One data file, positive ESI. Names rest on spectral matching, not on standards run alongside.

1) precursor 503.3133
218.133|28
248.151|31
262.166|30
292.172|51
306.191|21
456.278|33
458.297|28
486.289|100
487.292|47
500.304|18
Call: Precursor ion composition C28H41F2N4O2+; no structure assigned. Observed at 155 s.

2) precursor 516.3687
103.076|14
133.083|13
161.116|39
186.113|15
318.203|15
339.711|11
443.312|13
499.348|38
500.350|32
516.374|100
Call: Not annotated. Observed at 232 s.

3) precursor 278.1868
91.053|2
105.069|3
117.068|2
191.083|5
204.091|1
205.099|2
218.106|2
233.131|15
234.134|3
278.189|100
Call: The ion is C20H24N+. Class: Dibenzocycloheptenes. Observed at 246 s.

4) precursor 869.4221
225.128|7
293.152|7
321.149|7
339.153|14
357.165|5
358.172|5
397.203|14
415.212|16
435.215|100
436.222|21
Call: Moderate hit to Triamcinolone acetonide, CC1(C)OC2CC3C4CCC5=CC(=O)C=CC5(C)C4(F)C(O)CC3(C)C2(C(=O)CO)O1; C24H31FO6 as [2M+H]+. The formula is firmer than the structure. Observed at 250 s.

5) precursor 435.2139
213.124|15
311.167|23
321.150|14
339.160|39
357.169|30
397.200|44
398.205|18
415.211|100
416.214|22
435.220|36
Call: [M+H]+ of C24H31FO6. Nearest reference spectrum Triamcinolone acetonide, CC1(C)OC2CC3C4CCC5=CC(=O)C=CC5(C)C4(F)C(O)CC3(C)C2(C(=O)CO)O1; the fit is partial, so an isomer is as likely. The isomer CC1(C)OC2CC3C4CC=C5CC(=O)C=CC5(C)C4(F)C(O)CC3(C)C2(C(=O)CO)O1 fits about as well. Class: Lipids and lipid-like molecules / Steroids and steroid derivatives. Observed at 252 s.

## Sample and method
Organism or sample type: Homo sapiens
Mass spectrometer: maXis
Study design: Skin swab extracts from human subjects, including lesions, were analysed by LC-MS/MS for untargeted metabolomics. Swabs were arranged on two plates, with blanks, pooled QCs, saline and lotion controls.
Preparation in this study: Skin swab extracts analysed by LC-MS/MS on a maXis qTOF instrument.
Sample: material: skin swab extract
Dataset: skin swabs
Keywords: skin swabs, lesions
MassIVE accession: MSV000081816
